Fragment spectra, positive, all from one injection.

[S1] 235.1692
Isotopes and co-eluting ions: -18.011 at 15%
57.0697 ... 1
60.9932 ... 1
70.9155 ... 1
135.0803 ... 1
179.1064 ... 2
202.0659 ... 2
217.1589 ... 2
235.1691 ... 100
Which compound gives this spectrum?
Composition C15H23O2+; not identified further. Retention time: 2.0 min. Collision energy 23.
Peaks:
- 57.0697 = C4H9+
- 135.0803 = C9H11O+
- 179.1064 = C11H15O2+ loss of C4H8
- 217.1589 = C15H21O+ loss of H2O
- 235.1691 = precursor
Structure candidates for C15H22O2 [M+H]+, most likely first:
- Coprinol, Cc1c(O)c2c(c(C)c1CCO)CC(C)(C)C2: 0.12
- 8-tert-butyl-2,2-dimethyl-3,4-dihydrochromen-4-ol, CC1(C)CC(O)c2cccc(C(C)(C)C)c2O1: 0.06
- 3,5-Ditert-butyl-4-hydroxybenzaldehyde, CC(C)(C)c1cc(C=O)cc(C(C)(C)C)c1O: 0.06
- C=C(C)C1CCC(C)C2=C(C1)C(C)(O)CC2=O: 0.04
- (4alpha,5alpha)-11-Eremophilene-2,9-dione, C=C(C)C1CC(=O)C2CC(=O)CC(C)C2(C)C1: 0.03
- something else: 0.69

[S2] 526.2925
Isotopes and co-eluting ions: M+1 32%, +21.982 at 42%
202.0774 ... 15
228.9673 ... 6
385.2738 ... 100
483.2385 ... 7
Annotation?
[M+H]+ of LPE 22:6, C27H44NO7P (rule-based lipid annotation). Retention time: 4.2 min. Collision energy 23.
Peaks:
- 385.2738 = C25H37O3+

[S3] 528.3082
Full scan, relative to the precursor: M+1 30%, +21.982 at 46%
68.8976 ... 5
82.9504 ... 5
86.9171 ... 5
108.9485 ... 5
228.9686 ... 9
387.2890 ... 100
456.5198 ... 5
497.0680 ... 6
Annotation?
LPE 22:5, C27H46NO7P, [M+H]+; lysophosphatidylethanolamine by its class-specific fragments. Retention time: 4.3 min. Collision energy 23.
Peaks:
- 387.2890 = C25H39O3+

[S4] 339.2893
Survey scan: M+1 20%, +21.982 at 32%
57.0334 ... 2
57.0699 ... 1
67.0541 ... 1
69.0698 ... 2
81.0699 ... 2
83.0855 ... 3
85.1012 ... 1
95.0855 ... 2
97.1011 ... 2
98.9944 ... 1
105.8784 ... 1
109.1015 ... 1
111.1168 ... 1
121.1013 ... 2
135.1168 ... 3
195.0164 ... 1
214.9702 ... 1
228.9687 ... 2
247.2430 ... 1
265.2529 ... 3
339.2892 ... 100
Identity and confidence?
Composition C21H39O3+; not identified further. Class: Glycerolipids. Retention time: 4.5 min. Collision energy 23.
Peaks:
- 57.0334 = C3H5O+
- 57.0699 = C4H9+
- 67.0541 = C5H7+
- 69.0698 = C5H9+
- 81.0699 = C6H9+
- 83.0855 = C6H11+
- 85.1012 = C6H13+
- 95.0855 = C7H11+
- 97.1011 = C7H13+
- 109.1015 = C8H13+
- 111.1168 = C8H15+
- 121.1013 = C9H13+
- 135.1168 = C10H15+
- 265.2529 = C18H33O+ loss of C3H6O2
- 339.2892 = precursor

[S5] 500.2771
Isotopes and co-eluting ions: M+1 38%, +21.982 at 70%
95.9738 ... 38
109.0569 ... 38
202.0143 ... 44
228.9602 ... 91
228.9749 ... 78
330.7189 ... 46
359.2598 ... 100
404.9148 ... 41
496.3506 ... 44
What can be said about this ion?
Level 3: LPE 20:5 | C25H42NO7P | [M+H]+. Retention time: 3.3 min. Collision energy 23.

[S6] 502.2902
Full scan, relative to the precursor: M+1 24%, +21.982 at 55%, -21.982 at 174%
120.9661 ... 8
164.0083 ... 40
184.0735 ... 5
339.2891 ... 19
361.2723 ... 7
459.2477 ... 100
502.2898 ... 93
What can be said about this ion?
C23H46NO7P, [M+Na]+: LPE 18:1 or an isomer (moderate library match). (lysophosphatidylethanolamine). Retention time: 4.7 min. Collision energy 23.
Peaks:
- 164.0083 = C2H8NNaO4P+
- 339.2891 = C21H39O3+
- 361.2723 = C21H38NaO3+
- 459.2477 = C21H41NaO7P+ loss of C2H5N
- 502.2898 = precursor

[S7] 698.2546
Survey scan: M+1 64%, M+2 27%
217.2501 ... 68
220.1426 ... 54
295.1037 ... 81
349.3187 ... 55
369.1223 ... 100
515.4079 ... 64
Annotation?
Not annotated. Retention time: 4.2 min. Collision energy 23.

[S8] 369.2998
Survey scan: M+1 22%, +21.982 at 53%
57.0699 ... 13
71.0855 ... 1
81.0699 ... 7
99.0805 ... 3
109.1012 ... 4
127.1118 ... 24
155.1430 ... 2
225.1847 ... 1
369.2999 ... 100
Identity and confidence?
Composition C22H41O4+; not identified further. Class: Fatty Acyls. Retention time: 5.0 min. Collision energy 23.
Peaks:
- 57.0699 = C4H9+
- 71.0855 = C5H11+
- 81.0699 = C6H9+
- 99.0805 = C6H11O+
- 109.1012 = C8H13+
- 127.1118 = C8H15O+
- 155.1430 = C10H19O+
- 225.1847 = C14H25O2+
- 369.2999 = precursor

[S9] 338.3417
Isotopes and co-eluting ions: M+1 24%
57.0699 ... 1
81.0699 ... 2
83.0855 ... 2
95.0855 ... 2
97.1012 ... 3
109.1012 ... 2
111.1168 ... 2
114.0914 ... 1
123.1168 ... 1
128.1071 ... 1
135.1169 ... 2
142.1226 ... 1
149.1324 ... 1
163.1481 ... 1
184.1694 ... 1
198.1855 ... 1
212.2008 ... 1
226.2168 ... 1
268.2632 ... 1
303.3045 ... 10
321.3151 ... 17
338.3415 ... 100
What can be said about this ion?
Composition C22H44NO+; not identified further. Class: Fatty Acyls. Retention time: 6.0 min. Collision energy 23.
Peaks:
- 57.0699 = C4H9+
- 81.0699 = C6H9+
- 83.0855 = C6H11+
- 95.0855 = C7H11+
- 97.1012 = C7H13+
- 109.1012 = C8H13+
- 111.1168 = C8H15+
- 114.0914 = C6H12NO+
- 123.1168 = C9H15+
- 128.1071 = C7H14NO+
- 135.1169 = C10H15+
- 142.1226 = C8H16NO+
- 149.1324 = C11H17+
- 163.1481 = C12H19+
- 184.1694 = C11H22NO+
- 198.1855 = C12H24NO+
- 212.2008 = C13H26NO+
- 226.2168 = C14H28NO+
- 268.2632 = C17H34NO+ loss of C5H10
- 303.3045 = C22H39+ loss of H2O + NH3
- 321.3151 = C22H41O+ loss of NH3
- 338.3415 = precursor

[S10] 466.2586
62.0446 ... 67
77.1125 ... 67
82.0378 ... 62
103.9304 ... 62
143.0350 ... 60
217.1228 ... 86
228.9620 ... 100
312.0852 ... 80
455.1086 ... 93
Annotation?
Unassigned. Retention time: 5.0 min. Collision energy 23.

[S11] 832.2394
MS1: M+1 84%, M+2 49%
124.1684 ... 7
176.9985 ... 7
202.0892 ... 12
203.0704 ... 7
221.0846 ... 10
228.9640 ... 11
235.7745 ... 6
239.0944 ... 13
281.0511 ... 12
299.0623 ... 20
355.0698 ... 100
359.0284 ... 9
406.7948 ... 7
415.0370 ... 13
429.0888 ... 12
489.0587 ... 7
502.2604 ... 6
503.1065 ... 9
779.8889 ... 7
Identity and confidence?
Unknown. Retention time: 3.8 min. Collision energy 23.

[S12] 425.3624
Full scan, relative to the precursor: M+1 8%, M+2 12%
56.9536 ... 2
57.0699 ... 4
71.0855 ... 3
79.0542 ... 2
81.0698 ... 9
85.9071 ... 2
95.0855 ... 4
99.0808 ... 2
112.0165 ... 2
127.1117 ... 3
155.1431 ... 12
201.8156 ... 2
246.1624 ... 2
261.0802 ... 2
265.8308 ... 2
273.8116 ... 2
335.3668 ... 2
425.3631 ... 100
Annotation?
Composition C26H49O4+; not identified further. Retention time: 6.0 min. Collision energy 23.
Peaks:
- 57.0699 = C4H9+
- 71.0855 = C5H11+
- 79.0542 = C6H7+
- 81.0698 = C6H9+
- 95.0855 = C7H11+
- 99.0808 = C6H11O+
- 127.1117 = C8H15O+
- 155.1431 = C10H19O+
- 335.3668 = C24H47+ loss of C2H2O4
- 425.3631 = precursor
Structure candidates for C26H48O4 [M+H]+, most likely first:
- DINCH, CC(C)CCCCCCOC(=O)C1CCCCC1C(=O)OCCCCCCC(C)C: 0.30
- something else: 0.70

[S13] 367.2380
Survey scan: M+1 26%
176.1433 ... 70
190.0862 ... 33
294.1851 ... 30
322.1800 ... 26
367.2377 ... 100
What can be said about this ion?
Neutral formula C23H30N2O2 ([M+H]+); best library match 2-Benzyl-2-dimethylamino-1-(4-morpholinophenyl)-1-butanone, SMILES CCC(Cc1ccccc1)(C(=O)c1ccc(N2CCOCC2)cc1)N(C)C. Retention time: 2.4 min. Collision energy 23.
Peaks:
- 176.1433 = C12H18N+ (piece *C(CC)(Cc1ccccc1)N(C)C)
- 190.0862 = C11H12NO2+ (piece *C(=O)c1ccc(N2CCOCC2)cc1)
- 294.1851 = C20H24NO+ loss of C3H7NO
- 322.1800 = C21H24NO2+ loss of C2H7N
- 367.2377 = precursor

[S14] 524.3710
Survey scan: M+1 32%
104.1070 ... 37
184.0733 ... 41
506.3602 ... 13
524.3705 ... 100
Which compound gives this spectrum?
Lipid: LPC 18:0 (C26H54NO7P, [M+H]+). Retention time: 5.3 min. Collision energy 23.
Peaks:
- 104.1070 = C5H14NO+
- 184.0733 = C5H15NO4P+
- 506.3602 = C26H53NO6P+ loss of H2O
- 524.3705 = precursor

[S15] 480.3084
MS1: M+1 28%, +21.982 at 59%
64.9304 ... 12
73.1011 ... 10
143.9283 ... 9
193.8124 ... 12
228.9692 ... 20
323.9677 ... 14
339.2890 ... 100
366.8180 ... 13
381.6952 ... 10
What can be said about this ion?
LPE 18:1, C23H46NO7P, [M+H]+; lysophosphatidylethanolamine by its class-specific fragments. Retention time: 4.8 min. Collision energy 23.
Peaks:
- 73.1011 = C5H13+
- 339.2890 = C21H39O3+

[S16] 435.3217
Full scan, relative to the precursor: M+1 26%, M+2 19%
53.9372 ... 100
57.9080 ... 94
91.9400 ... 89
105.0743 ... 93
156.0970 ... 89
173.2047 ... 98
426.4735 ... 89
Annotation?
No confident match or formula. Retention time: 6.0 min. Collision energy 23.

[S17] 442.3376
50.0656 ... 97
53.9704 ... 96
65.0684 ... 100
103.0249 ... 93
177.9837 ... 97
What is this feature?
Unknown. Retention time: 3.0 min. Collision energy 23.

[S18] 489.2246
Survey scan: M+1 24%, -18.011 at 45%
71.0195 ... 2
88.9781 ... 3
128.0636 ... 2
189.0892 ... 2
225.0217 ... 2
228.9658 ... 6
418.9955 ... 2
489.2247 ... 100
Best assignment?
Not annotated. Retention time: 5.2 min. Collision energy 23.

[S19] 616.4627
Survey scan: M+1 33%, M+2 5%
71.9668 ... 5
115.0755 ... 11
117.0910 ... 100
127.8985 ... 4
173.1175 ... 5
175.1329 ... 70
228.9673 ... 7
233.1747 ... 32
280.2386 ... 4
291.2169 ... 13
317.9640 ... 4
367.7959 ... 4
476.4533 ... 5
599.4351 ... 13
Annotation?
[M+NH4]+ of C30H62O11: PPG (10), CC(O)COC(C)COC(C)COC(C)COC(C)COC(C)COC(C)COC(C)COC(C)COC(C)CO, or an isomer much like it. Class: Organooxygen compounds. Retention time: 2.2 min. Collision energy 23.
Peaks:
- 115.0755 = C6H11O2+
- 117.0910 = C6H13O2+
- 173.1175 = C9H17O3+
- 175.1329 = C9H19O3+
- 233.1747 = C12H25O4+
- 291.2169 = C15H31O5+
- 599.4351 = C30H63O11+ loss of NH3
Structure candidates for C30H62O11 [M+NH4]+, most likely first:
- PPG (10), CC(O)COC(C)COC(C)COC(C)COC(C)COC(C)COC(C)COC(C)COC(C)COC(C)CO: 0.47
- CC(O)COC(C)COC(C)COC(C)COC(C)COCC(C)OCC(C)OCC(C)OCC(C)OCC(C)O: 0.10
- something else: 0.43

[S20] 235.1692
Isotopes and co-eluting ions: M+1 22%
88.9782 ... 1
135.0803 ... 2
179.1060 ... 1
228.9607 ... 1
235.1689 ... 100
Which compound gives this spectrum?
Composition C15H23O2+; not identified further. Retention time: 5.2 min. Collision energy 23.
Peaks:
- 135.0803 = C9H11O+
- 179.1060 = C11H15O2+ loss of C4H8
- 235.1689 = precursor

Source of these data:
Organism: Homo sapiens
Mass spectrometer: Thermo Orbitrap Exploris 240
Study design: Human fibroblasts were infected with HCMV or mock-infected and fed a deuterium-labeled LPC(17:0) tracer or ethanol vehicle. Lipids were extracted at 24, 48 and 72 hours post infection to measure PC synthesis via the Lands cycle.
This injection: strain: HFF-hTERT fibroblasts; treatment: mock infection; time: 24 hours post infection; material: cultured fibroblast cells; sample source: Primary human fibroblast cells (HFF)
Data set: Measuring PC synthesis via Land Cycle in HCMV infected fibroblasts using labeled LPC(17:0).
